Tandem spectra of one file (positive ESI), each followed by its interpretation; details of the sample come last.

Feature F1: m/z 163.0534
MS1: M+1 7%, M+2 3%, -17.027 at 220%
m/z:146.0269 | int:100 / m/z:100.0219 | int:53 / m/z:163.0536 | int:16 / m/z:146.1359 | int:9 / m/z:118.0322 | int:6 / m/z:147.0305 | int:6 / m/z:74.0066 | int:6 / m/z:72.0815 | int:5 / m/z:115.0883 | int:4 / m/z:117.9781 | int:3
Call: Ion formula C5H11N2O2S+; adduct and structure open. Likely class: Carboxylic acids and derivatives. Observed at 661 s. Energy setting: 30.
Peak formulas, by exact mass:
72.0815: C4H10N+ (loss of CHNO2S)
74.0066: C2H4NS+ (loss of C3H7NO2)
100.0219: C4H6NS+ (loss of CH5NO2)
118.0322: C4H8NOS+ (loss of CH3NO)
146.0269: C5H8NO2S+ (loss of NH3)
163.0536: C5H11N2O2S+ (precursor)
Structure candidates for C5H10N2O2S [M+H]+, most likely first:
2-amino-3-(2-iminoethylsulfanyl)propanoic acid, N=CCSCC(N)C(=O)O 0.18
NCC1NC(C(=O)O)CS1 (in silico) 0.12
something else 0.70

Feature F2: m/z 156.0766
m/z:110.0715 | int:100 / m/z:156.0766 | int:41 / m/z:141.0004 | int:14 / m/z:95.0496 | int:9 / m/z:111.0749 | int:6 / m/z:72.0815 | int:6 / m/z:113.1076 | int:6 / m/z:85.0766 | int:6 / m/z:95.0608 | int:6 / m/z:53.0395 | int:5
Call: Ion C6H10N3O2+, likely [M+H]+ of C6H9N3O2; structure open. Observed at 672 s. Energy setting: 30.
Peak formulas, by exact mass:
53.0395: C4H5+
72.0815: C4H10N+ (loss of C2N2O2)
85.0766: C4H9N2+ (loss of C2HNO2)
95.0608: C5H7N2+ (loss of CH3NO2)
110.0715: C5H8N3+ (loss of CH2O2)
156.0766: C6H10N3O2+ (precursor)
Structure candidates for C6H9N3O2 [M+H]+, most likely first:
histidine, NC(Cc1c[nH]cn1)C(=O)O 0.15
something else 0.85

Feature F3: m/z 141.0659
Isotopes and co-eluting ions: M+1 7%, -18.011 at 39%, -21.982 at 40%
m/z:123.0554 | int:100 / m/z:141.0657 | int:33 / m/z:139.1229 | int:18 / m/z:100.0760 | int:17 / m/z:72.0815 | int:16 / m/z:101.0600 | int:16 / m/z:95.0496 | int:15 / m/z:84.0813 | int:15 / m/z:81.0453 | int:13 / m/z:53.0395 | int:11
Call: Ion C6H9N2O2+, likely [M+H]+ of C6H8N2O2; structure open. Observed at 655 s. Energy setting: 30.
Peak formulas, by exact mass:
53.0395: C4H5+ (loss of C2H4N2O2)
81.0453: C4H5N2+ (loss of C2H4O2)
101.0600: C5H9O2+ (loss of CN2)
123.0554: C6H7N2O+ (loss of H2O)
141.0657: C6H9N2O2+ (precursor)
Structure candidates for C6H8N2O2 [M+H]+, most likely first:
imidazole propionate, O=C(O)CCc1c[nH]cn1 0.19
something else 0.81

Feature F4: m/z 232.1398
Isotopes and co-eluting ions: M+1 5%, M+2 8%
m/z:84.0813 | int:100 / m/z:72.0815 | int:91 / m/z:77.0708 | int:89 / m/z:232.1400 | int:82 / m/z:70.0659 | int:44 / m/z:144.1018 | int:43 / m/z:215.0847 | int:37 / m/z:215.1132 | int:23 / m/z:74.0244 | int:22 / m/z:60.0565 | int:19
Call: Ion formula probably C8H18N5O3+. Observed at 661 s. Energy setting: 30.
Peak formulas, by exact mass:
70.0659: C4H8N+
72.0815: C4H10N+
74.0244: C2H4NO2+
77.0708: C2H9N2O+
84.0813: C5H10N+
215.1132: C8H15N4O3+ (loss of NH3)
232.1400: C8H18N5O3+ (precursor)

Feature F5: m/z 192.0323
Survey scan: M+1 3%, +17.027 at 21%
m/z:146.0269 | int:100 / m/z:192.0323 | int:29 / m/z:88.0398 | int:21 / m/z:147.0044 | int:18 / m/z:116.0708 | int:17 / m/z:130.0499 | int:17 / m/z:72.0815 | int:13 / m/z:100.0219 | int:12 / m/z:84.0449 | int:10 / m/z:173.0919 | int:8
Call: Ion formula C6H10NO4S+; adduct and structure open. Likely class: Carboxylic acids and derivatives. Observed at 656 s. Energy setting: 30.
Peak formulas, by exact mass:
72.0815: C4H10N+
84.0449: C4H6NO+
88.0398: C3H6NO2+
100.0219: C4H6NS+ (loss of C2H4O4)
116.0708: C5H10NO2+ (loss of CO2S)
130.0499: C5H8NO3+ (loss of CH2OS)
146.0269: C5H8NO2S+ (loss of CH2O2)
192.0323: C6H10NO4S+ (precursor)

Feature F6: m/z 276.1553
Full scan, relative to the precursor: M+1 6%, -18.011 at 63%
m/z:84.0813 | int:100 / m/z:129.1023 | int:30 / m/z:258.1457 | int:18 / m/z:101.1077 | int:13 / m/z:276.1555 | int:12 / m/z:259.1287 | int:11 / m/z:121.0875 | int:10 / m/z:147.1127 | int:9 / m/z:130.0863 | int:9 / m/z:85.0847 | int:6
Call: Level 3: related to the [M+H]+ ion of Lysyl-serine, NCCCCC(N)C(=O)NC(CO)C(=O)O, with +C2H2O (+42.0106 Da). (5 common, 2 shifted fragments) That gives C11H21N3O5 ([M+H]+). The formula is firmer than the structure. Observed at 671 s. Energy setting: 30.
Peak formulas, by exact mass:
84.0813: C5H10N+
101.1077: C5H13N2+
129.1023: C6H13N2O+
130.0863: C6H12NO2+
147.1127: C6H15N2O2+
258.1457: C11H20N3O4+ (loss of H2O)
259.1287: C11H19N2O5+ (loss of NH3)
276.1555: C11H22N3O5+ (precursor)

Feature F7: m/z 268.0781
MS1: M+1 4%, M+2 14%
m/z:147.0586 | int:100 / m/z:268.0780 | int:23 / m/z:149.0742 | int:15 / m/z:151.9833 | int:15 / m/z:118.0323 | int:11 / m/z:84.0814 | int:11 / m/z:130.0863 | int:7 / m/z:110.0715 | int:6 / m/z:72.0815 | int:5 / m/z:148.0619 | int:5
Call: Ion C8H18N3O3S2+, likely [M+H]+ of C8H17N3O3S2; structure open. Likely class: Carboxylic acids and derivatives. Observed at 654 s. Energy setting: 30.
Peak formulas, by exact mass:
72.0815: C4H10N+
84.0814: C5H10N+
110.0715: C5H8N3+
118.0323: C4H8NOS+
130.0863: C6H12NO2+
147.0586: C5H11N2OS+
149.0742: C5H13N2OS+
151.9833: C3H6NO2S2+
268.0780: C8H18N3O3S2+ (precursor)
Structure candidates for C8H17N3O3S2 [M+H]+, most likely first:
NCCC(=O)NCCSSCC(N)C(=O)O (in silico) 0.21
something else 0.79

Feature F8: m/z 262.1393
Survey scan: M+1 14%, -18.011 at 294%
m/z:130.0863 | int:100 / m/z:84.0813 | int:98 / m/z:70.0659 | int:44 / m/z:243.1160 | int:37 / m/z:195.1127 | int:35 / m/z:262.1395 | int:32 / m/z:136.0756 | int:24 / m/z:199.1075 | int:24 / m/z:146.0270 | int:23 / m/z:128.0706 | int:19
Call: Ion C10H20N3O5+, likely [M+H]+ of C10H19N3O5; structure open. Observed at 670 s. Energy setting: 30.
Peak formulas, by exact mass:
70.0659: C4H8N+
84.0813: C5H10N+
128.0706: C6H10NO2+
130.0863: C6H12NO2+
136.0756: C8H10NO+
199.1075: C9H15N2O3+ (loss of CH5NO2)
262.1395: C10H20N3O5+ (precursor)

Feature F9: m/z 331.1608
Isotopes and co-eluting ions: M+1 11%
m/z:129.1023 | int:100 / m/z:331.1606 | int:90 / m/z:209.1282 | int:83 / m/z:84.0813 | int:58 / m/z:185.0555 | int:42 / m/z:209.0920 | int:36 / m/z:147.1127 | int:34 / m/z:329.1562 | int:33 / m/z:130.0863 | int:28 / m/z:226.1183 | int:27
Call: Ion C13H23N4O6+, likely [M+H]+ of C13H22N4O6; structure open. Observed at 660 s. Energy setting: 30.
Peak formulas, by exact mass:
84.0813: C5H10N+
129.1023: C6H13N2O+
130.0863: C6H12NO2+
147.1127: C6H15N2O2+
185.0555: C7H9N2O4+
209.0920: C10H13N2O3+
209.1282: C11H17N2O2+
226.1183: C10H16N3O3+

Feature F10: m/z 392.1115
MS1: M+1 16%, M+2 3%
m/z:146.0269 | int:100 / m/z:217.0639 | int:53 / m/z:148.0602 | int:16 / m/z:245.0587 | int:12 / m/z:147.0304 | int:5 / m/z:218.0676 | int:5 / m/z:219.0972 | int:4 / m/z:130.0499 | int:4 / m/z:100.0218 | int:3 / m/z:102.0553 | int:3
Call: Ion C14H22N3O8S+, likely [M+H]+ of C14H21N3O8S; structure open. Likely class: Carboxylic acids and derivatives. Observed at 664 s. Energy setting: 30.
Peak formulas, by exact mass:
146.0269: C5H8NO2S+
148.0602: C5H10NO4+
217.0639: C8H13N2O3S+
219.0972: C8H15N2O5+
245.0587: C9H13N2O4S+

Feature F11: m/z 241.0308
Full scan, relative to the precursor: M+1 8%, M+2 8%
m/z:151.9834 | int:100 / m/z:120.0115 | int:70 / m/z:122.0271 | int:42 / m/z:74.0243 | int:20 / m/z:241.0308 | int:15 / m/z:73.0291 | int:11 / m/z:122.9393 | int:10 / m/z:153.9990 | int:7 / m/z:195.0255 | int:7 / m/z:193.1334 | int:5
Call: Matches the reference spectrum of Cystine. Formula C6H12N2O4S2, ion [M+H]+, structure NC(CSSCC(N)C(=O)O)C(=O)O. Belongs to Organic acids and derivatives > Carboxylic acids and derivatives. Observed at 671 s. Energy setting: 30.
Peak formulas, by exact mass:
74.0243: C2H4NO2+
120.0115: C3H6NO2S+
122.0271: C3H8NO2S+
151.9834: C3H6NO2S2+ (loss of C3H7NO2)
153.9990: C3H8NO2S2+ (loss of C3H5NO2)
195.0255: C5H11N2O2S2+ (loss of CH2O2)
241.0308: C6H13N2O4S2+ (precursor)

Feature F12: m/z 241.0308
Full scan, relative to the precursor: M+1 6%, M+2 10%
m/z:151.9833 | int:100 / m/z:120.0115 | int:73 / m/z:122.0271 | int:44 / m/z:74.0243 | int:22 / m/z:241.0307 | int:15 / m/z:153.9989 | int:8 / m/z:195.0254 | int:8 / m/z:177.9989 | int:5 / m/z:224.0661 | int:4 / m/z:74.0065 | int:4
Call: Putatively Cystine (C6H12N2O4S2, [M+H]+): NC(CSSCC(N)C(=O)O)C(=O)O A positional isomer or stereoisomer could give the same spectrum. (Carboxylic acids and derivatives). Observed at 659 s. Energy setting: 30.
Peak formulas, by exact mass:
74.0065: C2H4NS+
74.0243: C2H4NO2+
120.0115: C3H6NO2S+
122.0271: C3H8NO2S+
151.9833: C3H6NO2S2+ (loss of C3H7NO2)
153.9989: C3H8NO2S2+ (loss of C3H5NO2)
177.9989: C5H8NO2S2+ (loss of CH5NO2)
195.0254: C5H11N2O2S2+ (loss of CH2O2)
241.0307: C6H13N2O4S2+ (precursor)

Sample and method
Sample origin: Mus musculus gut microbiota
Mass spectrometer: Thermo Q Exactive Orbitrap
This injection: material: culture medium of fecal microbiota; method: HILIC positive mode; dose: 4 g/L; treatment: 13C-inulin; time: 24 h; chromatography: HILIC; SeQuant ZIC-HILIC (150 x 2.1mm, 5um)
Title: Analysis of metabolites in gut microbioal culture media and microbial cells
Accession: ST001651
